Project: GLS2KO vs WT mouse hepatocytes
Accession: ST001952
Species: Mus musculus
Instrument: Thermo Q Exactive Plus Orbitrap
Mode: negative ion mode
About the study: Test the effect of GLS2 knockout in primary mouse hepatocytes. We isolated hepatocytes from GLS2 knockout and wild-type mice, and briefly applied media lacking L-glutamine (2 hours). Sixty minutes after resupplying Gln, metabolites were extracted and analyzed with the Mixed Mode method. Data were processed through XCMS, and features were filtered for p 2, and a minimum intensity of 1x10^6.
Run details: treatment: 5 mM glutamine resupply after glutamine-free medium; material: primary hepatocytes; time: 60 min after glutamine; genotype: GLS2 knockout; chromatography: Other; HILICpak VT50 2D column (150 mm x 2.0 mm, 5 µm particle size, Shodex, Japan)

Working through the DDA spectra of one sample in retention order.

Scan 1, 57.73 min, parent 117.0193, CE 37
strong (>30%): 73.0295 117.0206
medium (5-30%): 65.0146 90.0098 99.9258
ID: C4H5O4-; most likely C4H6O4 as [M-H]-. No structure assigned.
Candidates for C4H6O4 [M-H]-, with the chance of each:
- 0.08 Succinic acid, O=C(O)CCC(=O)O
- 0.07 CC(O)C(=O)C(=O)O
- 0.06 2-(2-hydroxyoxiran-2-yl)acetic acid, O=C(O)CC1(O)CO1
- 0.04 Methylmalonic acid, CC(C(=O)O)C(=O)O
- 0.03 3-methoxyoxirane-2-carboxylic acid, COC1OC1C(=O)O
- 0.72 something else
Peak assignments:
- m/z 73.0295 C3H5O2-
- m/z 117.0206 precursor

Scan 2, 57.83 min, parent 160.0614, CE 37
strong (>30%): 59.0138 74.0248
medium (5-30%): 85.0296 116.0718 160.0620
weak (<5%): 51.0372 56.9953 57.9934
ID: C6H10NO4-; most likely C6H11NO4 as [M-H]-. No structure assigned.
Candidates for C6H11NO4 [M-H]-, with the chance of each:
- 0.26 4-[acetyl(hydroxy)amino]butanoic acid, CC(=O)N(O)CCCC(=O)O
- 0.74 something else
Peak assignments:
- m/z 57.9934 CNO2-
- m/z 59.0138 C2H3O2-
- m/z 74.0248 C2H4NO2-
- m/z 85.0296 C4H5O2-
- m/z 116.0718 C5H10NO2-
- m/z 160.0620 precursor

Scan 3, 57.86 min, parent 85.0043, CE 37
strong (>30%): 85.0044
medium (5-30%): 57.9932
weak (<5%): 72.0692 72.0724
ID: C2HN2O2-; most likely C2H2N2O2 as [M-H]-. No structure assigned.
Candidates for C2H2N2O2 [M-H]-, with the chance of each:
- 0.28 1-cyano-N-hydroxyformamide, N#CC(=O)NO
- 0.72 something else
Peak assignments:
- m/z 57.9932 CNO2-
- m/z 85.0044 precursor

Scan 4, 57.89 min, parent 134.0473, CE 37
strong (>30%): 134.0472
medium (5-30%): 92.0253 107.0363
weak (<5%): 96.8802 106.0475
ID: Composition C5H4N5-; not identified further.
Peak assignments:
- m/z 92.0253 C4H2N3-
- m/z 107.0363 C4H3N4-
- m/z 134.0472 precursor

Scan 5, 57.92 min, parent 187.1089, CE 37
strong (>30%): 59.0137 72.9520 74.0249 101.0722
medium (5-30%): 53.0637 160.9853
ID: C8H15N2O3-; most likely C8H16N2O3 as [M-H]-. No structure assigned.
Peak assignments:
- m/z 59.0137 C2H3O2-
- m/z 74.0249 C2H4NO2-
- m/z 101.0722 C4H9N2O-

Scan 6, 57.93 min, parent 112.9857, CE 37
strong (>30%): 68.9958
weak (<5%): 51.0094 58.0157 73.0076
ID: Composition C2F3O2-; not identified further. Possibly formed in the source.
Peak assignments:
- m/z 68.9958 CF3-

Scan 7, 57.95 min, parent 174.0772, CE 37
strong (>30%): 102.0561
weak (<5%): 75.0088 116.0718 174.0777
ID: C7H12NO4-; most likely C7H13NO4 as [M-H]-. No structure assigned.
Peak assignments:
- m/z 75.0088 C2H3O3-
- m/z 102.0561 C4H8NO2-
- m/z 174.0777 precursor

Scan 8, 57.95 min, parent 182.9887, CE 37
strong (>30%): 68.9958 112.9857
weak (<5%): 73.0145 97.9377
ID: Composition C3HF6O2-; not identified further.
Peak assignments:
- m/z 68.9958 CF3-
- m/z 112.9857 C2F3O2-

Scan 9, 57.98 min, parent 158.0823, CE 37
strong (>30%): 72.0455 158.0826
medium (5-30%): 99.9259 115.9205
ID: C7H12NO3-; most likely C7H13NO3 as [M-H]-. No structure assigned.
Peak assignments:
- m/z 72.0455 C3H6NO-
- m/z 158.0826 precursor

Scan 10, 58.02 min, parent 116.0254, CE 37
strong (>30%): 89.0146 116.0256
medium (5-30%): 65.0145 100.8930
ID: C6H2N3-; most likely C6H3N3 as [M-H]-. No structure assigned.

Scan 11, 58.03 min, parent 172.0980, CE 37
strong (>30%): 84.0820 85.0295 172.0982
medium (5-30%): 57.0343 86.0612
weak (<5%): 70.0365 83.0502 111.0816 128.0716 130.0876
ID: C8H14NO3-; most likely C8H15NO3 as [M-H]-. No structure assigned.
Candidates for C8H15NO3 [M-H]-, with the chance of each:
- 0.33 CC(C)(C(=O)O)N1CCOCC1
- 0.67 something else
Peak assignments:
- m/z 57.0343 C3H5O-
- m/z 84.0820 C5H10N-
- m/z 85.0295 C4H5O2-
- m/z 86.0612 C4H8NO-
- m/z 111.0816 C7H11O-
- m/z 130.0876 C6H12NO2-
- m/z 172.0982 precursor

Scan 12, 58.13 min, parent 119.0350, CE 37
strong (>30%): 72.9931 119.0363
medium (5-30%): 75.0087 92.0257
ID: Composition C4H7O4-; not identified further.
Peak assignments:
- m/z 72.9931 C2HO3-
- m/z 75.0087 C2H3O3-
- m/z 119.0363 precursor

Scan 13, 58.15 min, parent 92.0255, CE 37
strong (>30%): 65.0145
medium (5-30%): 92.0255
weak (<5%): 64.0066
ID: C4H2N3-; most likely C4H3N3 as [M-H]-. No structure assigned. Likely class: Organonitrogen compounds.
Candidates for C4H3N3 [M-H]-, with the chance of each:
- 0.47 2-(aminomethylidene)propanedinitrile, N#CC(C#N)=CN
- 0.05 2-aminobut-2-enedinitrile, N#CC=C(N)C#N
- 0.04 1H-pyrazole-4-carbonitrile, N#Cc1cn[nH]c1
- 0.44 something else
Peak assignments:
- m/z 65.0145 C3HN2-
- m/z 92.0255 precursor

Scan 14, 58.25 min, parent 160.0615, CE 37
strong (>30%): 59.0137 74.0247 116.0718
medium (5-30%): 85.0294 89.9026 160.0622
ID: Composition C6H10NO4-; not identified further.
Peak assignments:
- m/z 59.0137 C2H3O2-
- m/z 74.0247 C2H4NO2-
- m/z 85.0294 C4H5O2-
- m/z 116.0718 C5H10NO2-
- m/z 160.0622 precursor

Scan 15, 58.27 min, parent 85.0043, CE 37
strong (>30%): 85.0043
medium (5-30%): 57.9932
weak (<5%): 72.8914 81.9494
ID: C2HN2O2-; most likely C2H2N2O2 as [M-H]-. No structure assigned.
Candidates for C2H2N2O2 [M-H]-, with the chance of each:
- 0.27 1-cyano-N-hydroxyformamide, N#CC(=O)NO
- 0.73 something else
Peak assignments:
- m/z 57.9932 CNO2-
- m/z 85.0043 precursor

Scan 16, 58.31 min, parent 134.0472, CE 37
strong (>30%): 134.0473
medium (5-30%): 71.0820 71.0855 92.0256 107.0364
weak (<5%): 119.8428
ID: Composition C5H4N5-; not identified further.
Peak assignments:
- m/z 92.0256 C4H2N3-
- m/z 107.0364 C4H3N4-
- m/z 134.0473 precursor

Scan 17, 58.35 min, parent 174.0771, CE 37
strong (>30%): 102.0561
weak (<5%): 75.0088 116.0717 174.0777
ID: C7H12NO4-; most likely C7H13NO4 as [M-H]-. No structure assigned.
Peak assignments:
- m/z 75.0088 C2H3O3-
- m/z 102.0561 C4H8NO2-
- m/z 174.0777 precursor

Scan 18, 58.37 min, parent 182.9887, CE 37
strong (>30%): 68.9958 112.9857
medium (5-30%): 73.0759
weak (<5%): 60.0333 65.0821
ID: Composition C3HF6O2-; not identified further.
Peak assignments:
- m/z 68.9958 CF3-
- m/z 112.9857 C2F3O2-

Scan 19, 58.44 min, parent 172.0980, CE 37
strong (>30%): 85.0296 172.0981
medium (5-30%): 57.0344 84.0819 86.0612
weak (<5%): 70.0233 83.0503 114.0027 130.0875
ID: C8H14NO3-; most likely C8H15NO3 as [M-H]-. No structure assigned.
Candidates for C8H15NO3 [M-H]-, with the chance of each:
- 0.33 CC(C)(C(=O)O)N1CCOCC1
- 0.67 something else
Peak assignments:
- m/z 57.0344 C3H5O-
- m/z 84.0819 C5H10N-
- m/z 85.0296 C4H5O2-
- m/z 86.0612 C4H8NO-
- m/z 172.0981 precursor

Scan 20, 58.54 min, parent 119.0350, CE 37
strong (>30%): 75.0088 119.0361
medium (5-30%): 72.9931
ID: Composition C4H7O4-; not identified further.
Peak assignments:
- m/z 72.9931 C2HO3-
- m/z 75.0088 C2H3O3-
- m/z 119.0361 precursor

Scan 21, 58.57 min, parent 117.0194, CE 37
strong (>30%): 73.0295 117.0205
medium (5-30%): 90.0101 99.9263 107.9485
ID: C4H5O4-; most likely C4H6O4 as [M-H]-. No structure assigned.
Candidates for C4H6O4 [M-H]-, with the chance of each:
- 0.39 Methylmalonic acid, CC(C(=O)O)C(=O)O
- 0.10 Succinic acid, O=C(O)CCC(=O)O
- 0.03 CC(O)C(=O)C(=O)O
- 0.48 something else
Peak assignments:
- m/z 73.0295 C3H5O2-
- m/z 117.0205 precursor

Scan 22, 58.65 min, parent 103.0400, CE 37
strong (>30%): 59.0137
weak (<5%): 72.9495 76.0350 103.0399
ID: Composition C4H7O3-; not identified further.
Peak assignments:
- m/z 59.0137 C2H3O2-
- m/z 103.0399 precursor

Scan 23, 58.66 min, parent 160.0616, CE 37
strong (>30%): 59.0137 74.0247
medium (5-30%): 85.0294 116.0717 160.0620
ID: Composition C6H10NO4-; not identified further.
Peak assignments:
- m/z 59.0137 C2H3O2-
- m/z 74.0247 C2H4NO2-
- m/z 85.0294 C4H5O2-
- m/z 116.0717 C5H10NO2-
- m/z 160.0620 precursor

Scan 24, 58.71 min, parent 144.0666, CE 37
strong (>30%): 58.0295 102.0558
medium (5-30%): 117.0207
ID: C6H10NO3-; most likely C6H11NO3 as [M-H]-. No structure assigned. Likely class: Carboxylic acids and derivatives.
Candidates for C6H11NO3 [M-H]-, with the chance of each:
- 0.31 4-acetamidobutanoate, CC(=O)NCCCC(=O)O
- 0.12 3-acetamidobutanoic acid, CC(=O)NC(C)CC(=O)O
- 0.06 2-acetamidobutanoic acid, CCC(NC(C)=O)C(=O)O
- 0.51 something else
Peak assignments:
- m/z 58.0295 C2H4NO-
- m/z 102.0558 C4H8NO2-

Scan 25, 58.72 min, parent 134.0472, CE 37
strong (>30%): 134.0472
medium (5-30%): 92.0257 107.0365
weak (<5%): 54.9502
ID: Composition C5H4N5-; not identified further.
Peak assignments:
- m/z 92.0257 C4H2N3-
- m/z 107.0365 C4H3N4-
- m/z 134.0472 precursor

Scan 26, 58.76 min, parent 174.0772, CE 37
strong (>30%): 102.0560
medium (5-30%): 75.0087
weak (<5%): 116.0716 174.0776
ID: C7H12NO4-; most likely C7H13NO4 as [M-H]-. No structure assigned.
Peak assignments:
- m/z 75.0087 C2H3O3-
- m/z 102.0560 C4H8NO2-
- m/z 174.0776 precursor

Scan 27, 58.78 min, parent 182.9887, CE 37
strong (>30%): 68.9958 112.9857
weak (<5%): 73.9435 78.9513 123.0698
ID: Composition C3HF6O2-; not identified further.
Peak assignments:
- m/z 68.9958 CF3-
- m/z 112.9857 C2F3O2-

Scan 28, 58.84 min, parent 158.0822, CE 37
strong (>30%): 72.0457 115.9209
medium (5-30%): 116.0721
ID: C7H12NO3-; most likely C7H13NO3 as [M-H]-. No structure assigned.
Candidates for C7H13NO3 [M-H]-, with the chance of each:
- 0.06 3-[acetyl(methyl)amino]butanoic acid, CC(=O)N(C)C(C)CC(=O)O
- 0.05 3-[acetyl(methyl)amino]-2-methylpropanoic acid, CC(=O)N(C)CC(C)C(=O)O
- 0.03 4-[acetyl(methyl)amino]butanoic acid, CC(=O)N(C)CCCC(=O)O
- 0.86 something else
Peak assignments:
- m/z 72.0457 C3H6NO-
- m/z 116.0721 C5H10NO2-

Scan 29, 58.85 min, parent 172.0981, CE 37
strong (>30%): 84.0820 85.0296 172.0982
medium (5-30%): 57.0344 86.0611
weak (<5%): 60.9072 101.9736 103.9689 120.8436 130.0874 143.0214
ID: C8H14NO3-; most likely C8H15NO3 as [M-H]-. No structure assigned.
Candidates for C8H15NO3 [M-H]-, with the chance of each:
- 0.33 CC(C)(C(=O)O)N1CCOCC1
- 0.67 something else
Peak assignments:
- m/z 57.0344 C3H5O-
- m/z 84.0820 C5H10N-
- m/z 85.0296 C4H5O2-
- m/z 86.0611 C4H8NO-
- m/z 172.0982 precursor
